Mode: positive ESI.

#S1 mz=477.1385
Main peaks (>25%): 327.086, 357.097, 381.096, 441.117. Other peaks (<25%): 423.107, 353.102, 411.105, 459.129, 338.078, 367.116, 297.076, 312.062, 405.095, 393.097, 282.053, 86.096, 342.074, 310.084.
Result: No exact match. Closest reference: Isoscoparin, COc1cc(-c2cc(=O)c3c(O)c(C4OC(CO)C(O)C(O)C4O)c(O)cc3o2)ccc1O ([M+H]+ 463.1235), shifted by +14.0157 (+CH2). Ion C23H25O11+, neutral C23H24O11. Probably one more CH2 (methylated form or homolog); the site is not known. Treat the relationship as a lead only. Eluted at 255 s.

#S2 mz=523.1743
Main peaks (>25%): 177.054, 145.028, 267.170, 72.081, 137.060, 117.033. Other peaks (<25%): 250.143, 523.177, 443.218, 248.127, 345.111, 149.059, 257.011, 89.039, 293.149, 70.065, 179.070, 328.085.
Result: Ion C24H31N2O9S+, likely [M+H]+ of C24H30N2O9S; structure open. Class: Cinnamic acids and derivatives. Estimated probability 0.95. Eluted at 261 s.
Ranked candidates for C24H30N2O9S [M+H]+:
- COc1cc(CCC(=O)NCCCCNC(=O)C=Cc2ccc(OS(=O)(=O)O)c(OC)c2)ccc1O (in silico) 0.18
- not listed 0.82

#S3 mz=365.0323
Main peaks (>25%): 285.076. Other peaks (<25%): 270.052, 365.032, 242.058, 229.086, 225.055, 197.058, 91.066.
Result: Ion C16H13O8S+, likely [M+H]+ of C16H12O8S; structure open. Estimated probability 0.98. Eluted at 263 s.
Ranked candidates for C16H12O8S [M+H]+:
- COc1ccc(-c2coc3cc(O)ccc3c2=O)cc1OS(=O)(=O)O (in silico) 0.06
- COc1cc(-c2coc3cc(O)ccc3c2=O)ccc1OS(=O)(=O)O (in silico) 0.04
- COc1ccc(-c2coc3cc(OS(=O)(=O)O)ccc3c2=O)cc1O (in silico) 0.03
- not listed 0.87

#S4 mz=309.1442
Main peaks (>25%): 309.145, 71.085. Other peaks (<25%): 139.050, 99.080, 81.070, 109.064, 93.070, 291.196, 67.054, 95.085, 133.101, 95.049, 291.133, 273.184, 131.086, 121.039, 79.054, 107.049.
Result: Ion C15H21N2O5+, likely [M+H]+ of C15H20N2O5; structure open. Estimated probability 0.92. Eluted at 267 s.

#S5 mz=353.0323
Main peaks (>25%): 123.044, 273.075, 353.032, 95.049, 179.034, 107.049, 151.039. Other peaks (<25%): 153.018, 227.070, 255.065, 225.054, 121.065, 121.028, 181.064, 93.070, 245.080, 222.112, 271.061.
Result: Ion C15H13O8S+, likely [M+H]+ of C15H12O8S; structure open. Class: Isoflavonoids. Estimated probability 0.85. Eluted at 270 s.

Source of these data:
Species: Mus musculus
MS platform: Q Exactive
Genotype: Baat knockout
Material: feces
Extract: 70% methanol
Data set: BAAT knockout mouse metabolome
MassIVE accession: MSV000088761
